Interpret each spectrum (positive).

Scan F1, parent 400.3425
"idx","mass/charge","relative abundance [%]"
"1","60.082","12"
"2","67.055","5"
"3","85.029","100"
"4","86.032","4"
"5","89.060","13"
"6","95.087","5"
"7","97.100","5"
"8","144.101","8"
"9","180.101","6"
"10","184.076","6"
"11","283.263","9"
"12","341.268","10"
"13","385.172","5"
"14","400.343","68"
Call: Fragments are those of a acylcarnitine. Mass fits CAR 16:0, C23H45NO4, as [M+H]+. Elutes at 2.8 min.
Annotated peaks: 67.055: C5H7+; 85.029: C4H5O2+; 97.100: C7H13+; 144.101: C7H14NO2+; 180.101: C10H14NO2+; 283.263: C18H35O2+; 341.268: C20H37O4+ (C3H9N lost); 400.343: precursor

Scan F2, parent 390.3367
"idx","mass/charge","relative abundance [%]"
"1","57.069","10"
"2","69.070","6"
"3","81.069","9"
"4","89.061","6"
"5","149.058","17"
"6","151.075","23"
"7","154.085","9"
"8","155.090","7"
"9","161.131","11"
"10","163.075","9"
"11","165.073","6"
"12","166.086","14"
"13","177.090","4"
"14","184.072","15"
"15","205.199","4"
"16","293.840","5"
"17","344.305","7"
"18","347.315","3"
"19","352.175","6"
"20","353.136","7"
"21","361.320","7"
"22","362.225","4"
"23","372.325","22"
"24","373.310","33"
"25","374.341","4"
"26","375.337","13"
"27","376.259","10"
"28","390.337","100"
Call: Level 4: C25H43NO2 | [M+H]+. Elutes at 3.2 min.
Annotated peaks: 57.069: C4H9+; 69.070: C5H9+; 81.069: C6H9+; 149.058: C9H9O2+; 151.075: C9H11O2+; 154.085: C8H12NO2+; 161.131: C12H17+; 163.075: C10H11O2+; 166.086: C9H12NO2+; 177.090: C11H13O2+; 344.305: C24H40O+•; 347.315: C23H41NO+•; 372.325: C25H42NO+ (H2O lost); 373.310: C25H41O2+ (NH3 lost); 390.337: precursor

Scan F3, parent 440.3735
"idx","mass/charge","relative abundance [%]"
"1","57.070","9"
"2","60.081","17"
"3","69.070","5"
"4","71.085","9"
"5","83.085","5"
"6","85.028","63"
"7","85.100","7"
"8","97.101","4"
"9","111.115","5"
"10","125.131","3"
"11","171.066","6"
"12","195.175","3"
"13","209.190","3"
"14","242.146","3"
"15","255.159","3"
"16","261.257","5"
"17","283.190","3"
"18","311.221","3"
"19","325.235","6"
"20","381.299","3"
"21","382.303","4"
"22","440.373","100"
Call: Lipid: CAR 19:1 (C26H49NO4, [M+H]+). Elutes at 3.3 min.
Annotated peaks: 57.070: C4H9+; 60.081: C3H10N+; 69.070: C5H9+; 71.085: C5H11+; 83.085: C6H11+; 85.028: C4H5O2+; 85.100: C6H13+; 97.101: C7H13+; 125.131: C9H17+; 209.190: C14H25O+; 255.159: C14H23O4+; 261.257: C19H33+; 283.190: C16H27O4+; 311.221: C18H31O4+; 325.235: C19H33O4+; 381.299: C23H41O4+ (C3H9N lost); 440.373: precursor

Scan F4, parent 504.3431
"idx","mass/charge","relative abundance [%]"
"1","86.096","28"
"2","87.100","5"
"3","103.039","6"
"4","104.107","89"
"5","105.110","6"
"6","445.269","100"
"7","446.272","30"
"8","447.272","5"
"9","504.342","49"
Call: Composition C24H52NNaO6P+; not identified further. Likely class: Glycerophospholipids. Elutes at 2.8 min.
Annotated peaks: 86.096: C5H12N+; 103.039: C4H7O3+; 104.107: C5H14NO+; 445.269: C21H43NaO6P+ (C3H9N lost); 504.342: precursor

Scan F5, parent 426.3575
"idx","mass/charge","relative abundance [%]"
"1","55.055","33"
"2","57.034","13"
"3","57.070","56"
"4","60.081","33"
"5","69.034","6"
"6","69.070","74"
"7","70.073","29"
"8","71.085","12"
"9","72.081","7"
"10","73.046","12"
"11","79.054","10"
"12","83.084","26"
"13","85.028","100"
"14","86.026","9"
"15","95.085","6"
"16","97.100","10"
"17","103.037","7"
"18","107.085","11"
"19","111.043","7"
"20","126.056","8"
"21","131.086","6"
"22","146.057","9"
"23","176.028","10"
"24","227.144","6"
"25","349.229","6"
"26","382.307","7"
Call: Composition C25H48NO4+; not identified further. Likely class: Fatty Acyls. Elutes at 3.2 min.
Annotated peaks: 55.055: C4H7+; 57.034: C3H5O+; 57.070: C4H9+; 60.081: C3H10N+; 69.034: C4H5O+; 69.070: C5H9+; 71.085: C5H11+; 72.081: C4H10N+; 79.054: C6H7+; 85.028: C4H5O2+; 95.085: C7H11+; 97.100: C7H13+; 107.085: C8H11+; 111.043: C6H7O2+; 131.086: C10H11+

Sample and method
Organism or sample type: Tunicata
MS platform: 6545 Q-TOF LC/MS
Preparation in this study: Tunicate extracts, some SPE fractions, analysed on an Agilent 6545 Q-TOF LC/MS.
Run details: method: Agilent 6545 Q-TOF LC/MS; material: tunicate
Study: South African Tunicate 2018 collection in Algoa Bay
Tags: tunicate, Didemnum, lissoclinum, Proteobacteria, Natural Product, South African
